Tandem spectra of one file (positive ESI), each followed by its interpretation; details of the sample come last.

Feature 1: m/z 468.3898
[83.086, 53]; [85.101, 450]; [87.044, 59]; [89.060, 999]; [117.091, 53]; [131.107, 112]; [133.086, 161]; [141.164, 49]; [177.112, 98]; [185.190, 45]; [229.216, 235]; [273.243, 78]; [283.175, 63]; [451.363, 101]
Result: Likely formula C24H50O7 ([M+NH4]+, ion C24H54NO7+). Likely class: Organooxygen compounds. Confidence 0.99. RT = 649 s.
Peak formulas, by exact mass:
  83.086 = C6H11+
  85.101 = C6H13+
  87.044 = C4H7O2+
  117.091 = C6H13O2+
  131.107 = C7H15O2+
  141.164 = C10H21+
  185.190 = C12H25O+
  229.216 = C14H29O2+
  283.175 = C12H27O7+ (loss of C12H27N)
  451.363 = C24H51O7+ (loss of NH3)

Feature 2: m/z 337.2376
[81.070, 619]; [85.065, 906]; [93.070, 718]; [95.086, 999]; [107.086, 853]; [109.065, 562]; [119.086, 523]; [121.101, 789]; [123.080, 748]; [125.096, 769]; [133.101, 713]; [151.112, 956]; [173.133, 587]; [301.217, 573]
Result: Composition C20H33O4+; not identified further. Confidence 1.00. RT = 637 s.
Peak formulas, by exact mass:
  81.070 = C6H9+
  85.065 = C5H9O+
  93.070 = C7H9+
  95.086 = C7H11+
  107.086 = C8H11+
  109.065 = C7H9O+
  119.086 = C9H11+
  151.112 = C10H15O+ (loss of C10H18O3)
  173.133 = C13H17+ (loss of C7H16O4)
  301.217 = C20H29O2+ (loss of 2 H2O)

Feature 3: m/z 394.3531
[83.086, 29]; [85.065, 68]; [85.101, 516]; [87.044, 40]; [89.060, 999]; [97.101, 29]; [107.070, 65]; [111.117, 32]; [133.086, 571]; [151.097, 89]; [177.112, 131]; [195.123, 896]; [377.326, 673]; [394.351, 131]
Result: Likely formula C21H44O5 ([M+NH4]+, ion C21H48NO5+). Likely class: Organooxygen compounds. Confidence 0.99. RT = 655 s.
Peak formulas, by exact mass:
  85.065 = C5H9O+
  85.101 = C6H13+
  87.044 = C4H7O2+
  107.070 = C4H11O3+
  151.097 = C6H15O4+
  195.123 = C8H19O5+ (loss of C13H29N)
  377.326 = C21H45O5+ (loss of NH3)
  394.351 = precursor
Structure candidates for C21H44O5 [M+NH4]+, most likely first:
  2-[2-[2-(2-tridecoxyethoxy)ethoxy]ethoxy]ethanol, CCCCCCCCCCCCCOCCOCCOCCOCCO 0.39
  2-[2-[2-[2-(11-methyldodecoxy)ethoxy]ethoxy]ethoxy]ethanol, CC(C)CCCCCCCCCCOCCOCCOCCOCCO 0.11
  CCCCCCCCCC(C)CCOCCOCCOCCOCCO (in silico) 0.03
  something else 0.47

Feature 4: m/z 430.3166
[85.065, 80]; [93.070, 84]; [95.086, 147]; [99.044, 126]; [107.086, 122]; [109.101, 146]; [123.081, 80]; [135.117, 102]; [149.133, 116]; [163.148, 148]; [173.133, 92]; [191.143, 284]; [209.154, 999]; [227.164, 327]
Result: Likely formula C23H40O6 ([M+NH4]+, ion C23H44NO6+). Confidence 0.96. RT = 638 s.
Peak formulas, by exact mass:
  85.065 = C5H9O+
  93.070 = C7H9+
  95.086 = C7H11+
  99.044 = C5H7O2+
  107.086 = C8H11+
  109.101 = C8H13+
  135.117 = C10H15+
  149.133 = C11H17+
  163.148 = C12H19+
  173.133 = C13H17+
  191.143 = C13H19O+
  209.154 = C13H21O2+
  227.164 = C13H23O3+

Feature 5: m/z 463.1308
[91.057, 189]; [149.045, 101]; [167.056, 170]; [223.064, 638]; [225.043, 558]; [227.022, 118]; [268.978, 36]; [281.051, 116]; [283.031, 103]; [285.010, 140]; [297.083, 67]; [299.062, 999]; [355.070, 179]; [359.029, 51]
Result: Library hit: c1cc(OC(F)(F)F)ccc1N1CC(C)N(S(=O)(=O)c2cccc3c2CC(C(=O)O)C3)C(C)C1; C23H25F3N2O5S; [M+H-2H2O]+. No standard was run, so an isomer is possible. RT = 658 s.
Peak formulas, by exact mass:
  91.057 = C4H11S+
  299.062 = C16H9F2N2O2+ (loss of C7H13FOS)
  355.070 = C19H10F3N2O2+ (loss of C4H12OS)
  359.029 = C17H9F2N2O3S+ (loss of C6H13F)

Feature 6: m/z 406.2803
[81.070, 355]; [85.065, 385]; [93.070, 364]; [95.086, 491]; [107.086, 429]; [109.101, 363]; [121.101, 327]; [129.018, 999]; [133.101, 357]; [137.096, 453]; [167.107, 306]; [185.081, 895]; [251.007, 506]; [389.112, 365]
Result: Likely formula C20H36O7 ([M+NH4]+, ion C20H40NO7+). Confidence 0.94. RT = 638 s.
Peak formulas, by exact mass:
  81.070 = C6H9+
  85.065 = C5H9O+
  93.070 = C7H9+
  95.086 = C7H11+
  107.086 = C8H11+
  109.101 = C8H13+
  129.018 = C5H5O4+
  185.081 = C9H13O4+

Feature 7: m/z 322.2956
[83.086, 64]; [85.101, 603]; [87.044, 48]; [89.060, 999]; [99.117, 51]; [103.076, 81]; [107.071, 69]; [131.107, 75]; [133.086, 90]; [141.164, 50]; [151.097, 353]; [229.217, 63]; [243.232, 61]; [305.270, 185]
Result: Likely formula C17H36O4 ([M+NH4]+, ion C17H40NO4+). Likely class: Organooxygen compounds. Confidence 0.94. RT = 647 s.
Peak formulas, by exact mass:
  83.086 = C6H11+
  85.101 = C6H13+
  87.044 = C4H7O2+
  99.117 = C7H15+
  103.076 = C5H11O2+
  107.071 = C4H11O3+
  131.107 = C7H15O2+ (loss of C10H25NO2)
  141.164 = C10H21+ (loss of C7H19NO4)
  151.097 = C6H15O4+ (loss of C11H25N)
  229.217 = C14H29O2+ (loss of C3H11NO2)
  243.232 = C15H31O2+ (loss of C2H9NO2)
Structure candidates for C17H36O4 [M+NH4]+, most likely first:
  2-[2-(2-undecoxyethoxy)ethoxy]ethanol, CCCCCCCCCCCOCCOCCOCCO 0.20
  something else 0.80

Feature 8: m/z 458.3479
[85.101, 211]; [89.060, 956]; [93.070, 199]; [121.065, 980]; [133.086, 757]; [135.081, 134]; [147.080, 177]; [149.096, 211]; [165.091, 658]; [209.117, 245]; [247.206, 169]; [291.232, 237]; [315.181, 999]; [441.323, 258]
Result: Composition C25H48NO6+; not identified further. Likely class: Benzene and substituted derivatives. Confidence 1.00. RT = 650 s.
Peak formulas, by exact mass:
  85.101 = C6H13+
  93.070 = C7H9+
  147.080 = C10H11O+
  209.117 = C12H17O3+
  247.206 = C17H27O+
  315.181 = C16H27O6+ (loss of C9H21N)

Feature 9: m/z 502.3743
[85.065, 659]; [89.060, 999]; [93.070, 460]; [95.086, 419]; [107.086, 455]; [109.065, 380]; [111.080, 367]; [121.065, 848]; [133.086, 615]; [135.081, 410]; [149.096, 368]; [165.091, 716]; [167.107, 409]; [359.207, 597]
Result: Composition C27H52NO7+; not identified further. Confidence 1.00. RT = 651 s.
Peak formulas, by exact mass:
  85.065 = C5H9O+
  93.070 = C7H9+
  95.086 = C7H11+
  107.086 = C8H11+
  109.065 = C7H9O+
  111.080 = C7H11O+
  359.207 = C18H31O7+ (loss of C9H21N)

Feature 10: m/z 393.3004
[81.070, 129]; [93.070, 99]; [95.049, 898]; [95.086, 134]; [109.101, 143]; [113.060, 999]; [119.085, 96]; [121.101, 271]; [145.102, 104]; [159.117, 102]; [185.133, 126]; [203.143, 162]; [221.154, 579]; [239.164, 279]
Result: Composition C24H41O4+; not identified further. Confidence 0.95. RT = 666 s.
Peak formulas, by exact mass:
  81.070 = C6H9+
  93.070 = C7H9+
  95.049 = C6H7O+
  95.086 = C7H11+
  109.101 = C8H13+
  113.060 = C6H9O2+
  119.085 = C9H11+
  159.117 = C12H15+
  185.133 = C14H17+
  203.143 = C14H19O+ (loss of C10H22O3)
  221.154 = C14H21O2+ (loss of C10H20O2)
  239.164 = C14H23O3+ (loss of C10H18O)

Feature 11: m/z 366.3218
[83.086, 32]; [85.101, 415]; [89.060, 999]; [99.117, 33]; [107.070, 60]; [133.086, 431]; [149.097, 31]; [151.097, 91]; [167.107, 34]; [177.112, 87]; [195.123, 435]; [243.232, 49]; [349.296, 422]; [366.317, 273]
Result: Likely formula C19H40O5 ([M+NH4]+, ion C19H44NO5+). Likely class: Organooxygen compounds. Confidence 0.96. RT = 645 s.
Peak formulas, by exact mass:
  85.101 = C6H13+
  107.070 = C4H11O3+
  151.097 = C6H15O4+
  195.123 = C8H19O5+ (loss of C11H25N)
  349.296 = C19H41O5+ (loss of NH3)
  366.317 = precursor
Structure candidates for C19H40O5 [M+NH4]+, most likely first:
  2-[2-[2-(2-undecoxyethoxy)ethoxy]ethoxy]ethanol, CCCCCCCCCCCOCCOCCOCCOCCO 0.49
  something else 0.51

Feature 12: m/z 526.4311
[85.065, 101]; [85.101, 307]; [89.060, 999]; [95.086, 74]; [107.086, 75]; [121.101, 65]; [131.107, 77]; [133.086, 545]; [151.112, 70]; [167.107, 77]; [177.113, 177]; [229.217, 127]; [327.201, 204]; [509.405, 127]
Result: Likely formula C27H56O8 ([M+NH4]+, ion C27H60NO8+). Likely class: Organooxygen compounds. Confidence 0.90. RT = 660 s.
Peak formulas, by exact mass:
  85.065 = C5H9O+
  85.101 = C6H13+
  95.086 = C7H11+
  107.086 = C8H11+
  131.107 = C7H15O2+
  151.112 = C10H15O+
  229.217 = C14H29O2+
  327.201 = C14H31O8+ (loss of C13H29N)
  509.405 = C27H57O8+ (loss of NH3)
Structure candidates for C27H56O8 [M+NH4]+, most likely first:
  CCCCCCCCCCCCCOCCOCCOCCOCCOCCOCCOCCO 0.30
  CC(C)CCCCCCCCCCOCCOCCOCCOCCOCCOCCOCCO 0.16
  something else 0.54

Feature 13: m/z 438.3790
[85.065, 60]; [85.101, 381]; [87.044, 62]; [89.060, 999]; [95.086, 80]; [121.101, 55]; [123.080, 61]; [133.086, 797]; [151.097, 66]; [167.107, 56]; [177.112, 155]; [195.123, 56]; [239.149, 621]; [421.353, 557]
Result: Likely formula C23H48O6 ([M+NH4]+, ion C23H52NO6+). Confidence 0.95. RT = 653 s.
Peak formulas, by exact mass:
  85.065 = C5H9O+
  85.101 = C6H13+
  87.044 = C4H7O2+
  95.086 = C7H11+
  151.097 = C6H15O4+
  195.123 = C8H19O5+
  239.149 = C10H23O6+ (loss of C13H29N)
  421.353 = C23H49O6+ (loss of NH3)
Structure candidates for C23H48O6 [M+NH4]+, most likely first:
  2-[2-[2-[2-(2-tridecoxyethoxy)ethoxy]ethoxy]ethoxy]ethanol, CCCCCCCCCCCCCOCCOCCOCCOCCOCCO 0.30
  something else 0.70

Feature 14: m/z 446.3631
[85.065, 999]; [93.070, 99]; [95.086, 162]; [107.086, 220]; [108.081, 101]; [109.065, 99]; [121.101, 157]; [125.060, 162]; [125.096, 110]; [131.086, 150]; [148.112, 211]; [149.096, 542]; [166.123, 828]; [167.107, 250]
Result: Likely formula C28H47NO3 ([M+H]+, ion C28H48NO3+). Confidence 0.71. RT = 663 s.
Peak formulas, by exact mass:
  85.065 = C5H9O+
  93.070 = C7H9+
  95.086 = C7H11+
  107.086 = C8H11+
  108.081 = C7H10N+
  109.065 = C7H9O+
  131.086 = C10H11+
  148.112 = C10H14N+
  166.123 = C10H16NO+

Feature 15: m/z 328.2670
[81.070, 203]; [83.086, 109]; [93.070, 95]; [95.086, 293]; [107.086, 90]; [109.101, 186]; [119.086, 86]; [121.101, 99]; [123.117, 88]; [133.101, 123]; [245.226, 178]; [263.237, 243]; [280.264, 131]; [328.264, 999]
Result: No confident match or formula. RT = 667 s

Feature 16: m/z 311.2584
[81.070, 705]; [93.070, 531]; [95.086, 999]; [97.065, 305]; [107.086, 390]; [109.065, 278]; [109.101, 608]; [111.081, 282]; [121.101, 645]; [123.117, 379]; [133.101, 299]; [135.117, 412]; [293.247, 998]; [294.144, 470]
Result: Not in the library, but it fragments like FA 20:2 offset by +1.9793 = +O -CH2. So [M+H]+ of C19H34O3. The link is tentative. RT = 648 s.
Peak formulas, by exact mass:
  81.070 = C6H9+
  93.070 = C7H9+
  95.086 = C7H11+
  97.065 = C6H9O+
  107.086 = C8H11+
  109.065 = C7H9O+
  109.101 = C8H13+
  111.081 = C7H11O+
  123.117 = C9H15+ (loss of C10H20O3)
  135.117 = C10H15+ (loss of C9H20O3)
  293.247 = C19H33O2+ (loss of H2O)

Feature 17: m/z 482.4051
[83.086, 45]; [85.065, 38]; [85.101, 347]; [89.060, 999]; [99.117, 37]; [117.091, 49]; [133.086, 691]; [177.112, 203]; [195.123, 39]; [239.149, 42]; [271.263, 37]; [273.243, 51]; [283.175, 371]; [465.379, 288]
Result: Likely formula C25H52O7 ([M+NH4]+, ion C25H56NO7+). Likely class: Organooxygen compounds. Confidence 0.97. RT = 660 s.
Peak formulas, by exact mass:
  83.086 = C6H11+
  85.101 = C6H13+
  117.091 = C6H13O2+
  239.149 = C10H23O6+
  283.175 = C12H27O7+ (loss of C13H29N)
  465.379 = C25H53O7+ (loss of NH3)
Structure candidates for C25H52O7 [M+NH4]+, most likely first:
  CCCCCCCCCCCCCOCCOCCOCCOCCOCCOCCO 0.30
  CC(C)CCCCCCCCCCOCCOCCOCCOCCOCCOCCO 0.09
  something else 0.61

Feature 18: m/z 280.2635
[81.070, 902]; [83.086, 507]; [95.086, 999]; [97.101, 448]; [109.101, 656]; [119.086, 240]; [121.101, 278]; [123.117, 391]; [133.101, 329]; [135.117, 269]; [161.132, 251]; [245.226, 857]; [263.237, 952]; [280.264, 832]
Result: Composition C18H34NO+; not identified further. Likely class: Fatty Acyls. Confidence 0.99. RT = 659 s.
Peak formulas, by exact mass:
  81.070 = C6H9+ (loss of C12H25NO)
  83.086 = C6H11+ (loss of C12H23NO)
  95.086 = C7H11+ (loss of C11H23NO)
  97.101 = C7H13+ (loss of C11H21NO)
  109.101 = C8H13+ (loss of C10H21NO)
  119.086 = C9H11+ (loss of C9H23NO)
  123.117 = C9H15+ (loss of C9H19NO)
  135.117 = C10H15+ (loss of C8H19NO)
  245.226 = C18H29+ (loss of H2O + NH3)
  263.237 = C18H31O+ (loss of NH3)
  280.264 = precursor

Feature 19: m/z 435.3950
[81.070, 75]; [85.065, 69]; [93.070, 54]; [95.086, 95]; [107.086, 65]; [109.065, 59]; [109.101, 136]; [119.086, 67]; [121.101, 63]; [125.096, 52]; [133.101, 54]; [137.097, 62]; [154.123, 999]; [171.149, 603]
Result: Tentative composition C27H51N2O2+. Confidence 0.84. RT = 665 s.
Peak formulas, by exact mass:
  81.070 = C6H9+
  85.065 = C5H9O+
  93.070 = C7H9+
  95.086 = C7H11+
  107.086 = C8H11+
  109.065 = C7H9O+
  109.101 = C8H13+
  119.086 = C9H11+
  154.123 = C9H16NO+
  171.149 = C9H19N2O+

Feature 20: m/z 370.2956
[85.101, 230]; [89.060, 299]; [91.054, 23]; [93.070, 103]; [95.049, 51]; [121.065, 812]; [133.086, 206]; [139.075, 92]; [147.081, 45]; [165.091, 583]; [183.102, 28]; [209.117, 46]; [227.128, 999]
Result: Likely formula C21H36O4 ([M+NH4]+, ion C21H40NO4+). Likely class: Phenol ethers. Confidence 0.99. RT = 647 s.
Peak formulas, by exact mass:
  85.101 = C6H13+
  93.070 = C7H9+
  95.049 = C6H7O+
  147.081 = C10H11O+
  227.128 = C12H19O4+ (loss of C9H21N)
Structure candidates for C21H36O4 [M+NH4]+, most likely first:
  CCCCCCC(C)(C)c1ccc(OCCOCCOCCO)cc1 0.29
  something else 0.71

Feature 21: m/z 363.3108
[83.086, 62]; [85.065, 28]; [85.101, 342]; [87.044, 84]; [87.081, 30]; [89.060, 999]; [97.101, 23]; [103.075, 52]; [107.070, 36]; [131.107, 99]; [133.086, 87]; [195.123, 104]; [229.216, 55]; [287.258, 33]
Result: Likely formula C20H42O5 ([M+H]+, ion C20H43O5+). Confidence 0.98. RT = 654 s.
Peak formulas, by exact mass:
  83.086 = C6H11+
  85.101 = C6H13+
  87.044 = C4H7O2+
  103.075 = C5H11O2+
  131.107 = C7H15O2+
  195.123 = C8H19O5+ (loss of C12H24)
  229.216 = C14H29O2+ (loss of C6H14O3)

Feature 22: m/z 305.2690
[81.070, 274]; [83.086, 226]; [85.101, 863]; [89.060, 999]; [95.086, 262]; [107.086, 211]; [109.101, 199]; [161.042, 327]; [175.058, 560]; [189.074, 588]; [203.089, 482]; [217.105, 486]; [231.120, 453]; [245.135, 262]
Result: Likely formula C17H36O4 ([M+H]+, ion C17H37O4+). Likely class: Organooxygen compounds. Confidence 0.93. RT = 646 s.
Peak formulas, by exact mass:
  81.070 = C6H9+
  83.086 = C6H11+
  85.101 = C6H13+
  95.086 = C7H11+
  107.086 = C8H11+ (loss of C9H26O4)
  109.101 = C8H13+ (loss of C9H24O4)

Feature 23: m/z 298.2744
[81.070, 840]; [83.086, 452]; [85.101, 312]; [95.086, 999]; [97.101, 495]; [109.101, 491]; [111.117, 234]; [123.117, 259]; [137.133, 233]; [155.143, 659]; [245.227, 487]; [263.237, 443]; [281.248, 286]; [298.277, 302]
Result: Composition C18H36NO2+; not identified further. Likely class: Fatty Acyls. Confidence 1.00. RT = 635 s.
Peak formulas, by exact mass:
  81.070 = C6H9+
  83.086 = C6H11+
  85.101 = C6H13+
  95.086 = C7H11+
  97.101 = C7H13+
  109.101 = C8H13+ (loss of C10H23NO2)
  111.117 = C8H15+ (loss of C10H21NO2)
  123.117 = C9H15+ (loss of C9H21NO2)
  137.133 = C10H17+ (loss of C8H19NO2)
  155.143 = C10H19O+ (loss of C8H17NO)
  245.227 = C18H29+ (loss of 2 H2O + NH3)
  263.237 = C18H31O+ (loss of H2O + NH3)
  281.248 = C18H33O2+ (loss of NH3)
  298.277 = precursor

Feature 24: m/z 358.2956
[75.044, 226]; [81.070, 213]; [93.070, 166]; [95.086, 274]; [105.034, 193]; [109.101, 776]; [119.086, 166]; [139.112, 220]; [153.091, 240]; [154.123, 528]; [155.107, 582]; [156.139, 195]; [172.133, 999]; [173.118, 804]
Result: Composition C20H40NO4+; not identified further. Confidence 0.93. RT = 634 s.
Peak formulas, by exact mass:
  75.044 = C3H7O2+
  81.070 = C6H9+
  93.070 = C7H9+
  95.086 = C7H11+
  105.034 = C7H5O+
  109.101 = C8H13+
  119.086 = C9H11+
  139.112 = C9H15O+
  154.123 = C9H16NO+
  155.107 = C9H15O2+
  156.139 = C9H18NO+
  172.133 = C9H18NO2+ (loss of C11H22O2)
  173.118 = C9H17O3+ (loss of C11H23NO)

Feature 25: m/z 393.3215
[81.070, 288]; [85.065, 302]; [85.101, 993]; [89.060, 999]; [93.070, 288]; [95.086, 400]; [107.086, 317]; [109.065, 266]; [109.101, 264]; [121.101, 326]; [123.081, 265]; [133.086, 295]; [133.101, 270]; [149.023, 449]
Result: Likely formula C21H44O6 ([M+H]+, ion C21H45O6+). Likely class: Organooxygen compounds. Confidence 0.91. RT = 640 s.
Peak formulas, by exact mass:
  81.070 = C6H9+
  85.065 = C5H9O+
  85.101 = C6H13+
  93.070 = C7H9+
  95.086 = C7H11+
  107.086 = C8H11+
  109.065 = C7H9O+
  109.101 = C8H13+

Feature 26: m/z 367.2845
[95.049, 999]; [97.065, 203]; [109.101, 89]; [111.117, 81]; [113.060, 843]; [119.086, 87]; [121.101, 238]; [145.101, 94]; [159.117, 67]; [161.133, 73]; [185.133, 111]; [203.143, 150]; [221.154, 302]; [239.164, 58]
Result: Composition C22H39O4+; not identified further. Confidence 0.95. RT = 656 s.
Peak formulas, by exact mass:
  95.049 = C6H7O+
  97.065 = C6H9O+
  109.101 = C8H13+
  111.117 = C8H15+
  113.060 = C6H9O2+
  119.086 = C9H11+
  159.117 = C12H15+
  161.133 = C12H17+
  185.133 = C14H17+ (loss of C8H22O4)
  221.154 = C14H21O2+ (loss of C8H18O2)
  239.164 = C14H23O3+ (loss of C8H16O)

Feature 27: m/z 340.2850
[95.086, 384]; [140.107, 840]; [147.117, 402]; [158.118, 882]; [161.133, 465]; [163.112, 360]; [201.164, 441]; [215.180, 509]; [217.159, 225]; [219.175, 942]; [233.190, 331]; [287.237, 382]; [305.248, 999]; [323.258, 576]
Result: Composition C20H38NO3+; not identified further. Confidence 0.94. RT = 635 s.
Peak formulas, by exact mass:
  95.086 = C7H11+
  147.117 = C11H15+ (loss of C9H23NO3)
  158.118 = C8H16NO2+ (loss of C12H22O)
  161.133 = C12H17+ (loss of C8H21NO3)
  163.112 = C11H15O+ (loss of C9H23NO2)
  287.237 = C20H31O+ (loss of 2 H2O + NH3)
  305.248 = C20H33O2+ (loss of H2O + NH3)
  323.258 = C20H35O3+ (loss of NH3)

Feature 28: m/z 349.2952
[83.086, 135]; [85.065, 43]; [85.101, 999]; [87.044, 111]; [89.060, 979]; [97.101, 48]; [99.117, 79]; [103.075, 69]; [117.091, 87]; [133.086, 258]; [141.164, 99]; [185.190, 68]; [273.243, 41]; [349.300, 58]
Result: Composition C19H41O5+; not identified further. Likely class: Organooxygen compounds. May be an in-source fragment. Confidence 1.00. RT = 640 s.
Peak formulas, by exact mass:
  83.086 = C6H11+
  85.065 = C5H9O+
  85.101 = C6H13+
  87.044 = C4H7O2+
  97.101 = C7H13+
  99.117 = C7H15+
  103.075 = C5H11O2+
  117.091 = C6H13O2+
  141.164 = C10H21+
  185.190 = C12H25O+ (loss of C7H16O4)
  273.243 = C16H33O3+ (loss of C3H8O2)

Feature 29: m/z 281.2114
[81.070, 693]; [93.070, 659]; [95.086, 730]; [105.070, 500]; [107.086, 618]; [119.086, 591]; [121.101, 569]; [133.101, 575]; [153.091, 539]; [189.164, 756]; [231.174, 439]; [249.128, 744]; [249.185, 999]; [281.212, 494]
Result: Composition C17H29O3+; not identified further. Confidence 0.99. RT = 648 s.
Peak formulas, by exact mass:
  81.070 = C6H9+
  93.070 = C7H9+ (loss of C10H20O3)
  95.086 = C7H11+ (loss of C10H18O3)
  105.070 = C8H9+ (loss of C9H20O3)
  107.086 = C8H11+ (loss of C9H18O3)
  119.086 = C9H11+ (loss of C8H18O3)
  189.164 = C14H21+ (loss of C3H8O3)
  231.174 = C16H23O+ (loss of CH6O2)
  249.185 = C16H25O2+ (loss of CH4O)
  281.212 = precursor

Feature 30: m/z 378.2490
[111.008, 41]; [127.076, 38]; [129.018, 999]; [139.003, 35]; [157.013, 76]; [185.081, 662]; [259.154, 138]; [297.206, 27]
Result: [M+NH4]+, C18H32O7, C(CCC)OC(=O)CC(O)(CC(=O)OCCCC)C(=O)OCCCC, Tributyl citrate [level 2]. Class: Organic acids and derivatives / Carboxylic acids and derivatives. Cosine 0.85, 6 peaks. RT = 637 s.
Peak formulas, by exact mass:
  111.008 = C5H3O3+
  129.018 = C5H5O4+
  157.013 = C6H5O5+
  185.081 = C9H13O4+ (loss of C9H23NO3)
  259.154 = C13H23O5+ (loss of C5H13NO2)

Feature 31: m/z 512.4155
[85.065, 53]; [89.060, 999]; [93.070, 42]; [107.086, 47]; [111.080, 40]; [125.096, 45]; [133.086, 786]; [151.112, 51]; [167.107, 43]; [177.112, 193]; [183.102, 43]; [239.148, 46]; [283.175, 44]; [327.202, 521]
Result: Likely formula C26H54O8 ([M+NH4]+, ion C26H58NO8+). Likely class: Organooxygen compounds. Confidence 0.92. RT = 654 s.
Peak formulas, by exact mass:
  85.065 = C5H9O+
  89.060 = C4H9O2+
  93.070 = C7H9+
  107.086 = C8H11+
  111.080 = C7H11O+
  151.112 = C10H15O+
  177.112 = C8H17O4+
  183.102 = C10H15O3+
  239.148 = C10H23O6+
  283.175 = C12H27O7+
  327.202 = C14H31O8+ (loss of C12H27N)
Structure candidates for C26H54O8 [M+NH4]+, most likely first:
  Dodecylheptaglycol, CCCCCCCCCCCCOCCOCCOCCOCCOCCOCCOCCO 0.30
  CCCCCCCCCCC(C)OCCOCCOCCOCCOCCOCCOCCO (in silico) 0.05
  something else 0.65

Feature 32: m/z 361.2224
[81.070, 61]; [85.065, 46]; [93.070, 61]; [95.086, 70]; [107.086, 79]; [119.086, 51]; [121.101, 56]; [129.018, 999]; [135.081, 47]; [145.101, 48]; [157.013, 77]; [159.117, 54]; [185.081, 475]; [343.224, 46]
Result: [M+H]+ of C18H32O7: Tributyl citrate, CCCCOC(=O)CC(O)(CC(=O)OCCCC)C(=O)OCCCC, or an isomer much like it. Likely class: Carboxylic acids and derivatives. Confidence 0.95. RT = 652 s.
Peak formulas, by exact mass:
  81.070 = C6H9+
  85.065 = C5H9O+
  93.070 = C7H9+
  95.086 = C7H11+
  107.086 = C8H11+
  119.086 = C9H11+
  129.018 = C5H5O4+
  157.013 = C6H5O5+
  159.117 = C12H15+
  185.081 = C9H13O4+ (loss of C9H20O3)
Structure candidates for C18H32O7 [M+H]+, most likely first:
  Tributyl citrate, CCCCOC(=O)CC(O)(CC(=O)OCCCC)C(=O)OCCCC 0.28
  tris(2-methylpropyl) 2-hydroxypropane-1,2,3-tricarboxylate, CC(C)COC(=O)CC(O)(CC(=O)OCC(C)C)C(=O)OCC(C)C 0.04
  something else 0.68

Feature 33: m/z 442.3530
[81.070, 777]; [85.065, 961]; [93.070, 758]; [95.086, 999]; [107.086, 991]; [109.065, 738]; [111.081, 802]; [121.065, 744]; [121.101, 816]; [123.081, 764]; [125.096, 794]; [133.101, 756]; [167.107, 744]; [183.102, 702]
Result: Likely formula C25H44O5 ([M+NH4]+, ion C25H48NO5+). Confidence 0.92. RT = 648 s.
Peak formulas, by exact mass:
  81.070 = C6H9+
  85.065 = C5H9O+
  93.070 = C7H9+
  95.086 = C7H11+
  107.086 = C8H11+
  109.065 = C7H9O+
  111.081 = C7H11O+
  183.102 = C10H15O3+

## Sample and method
Source given for the study: environmental samples
Instrument: Q Exactive
Study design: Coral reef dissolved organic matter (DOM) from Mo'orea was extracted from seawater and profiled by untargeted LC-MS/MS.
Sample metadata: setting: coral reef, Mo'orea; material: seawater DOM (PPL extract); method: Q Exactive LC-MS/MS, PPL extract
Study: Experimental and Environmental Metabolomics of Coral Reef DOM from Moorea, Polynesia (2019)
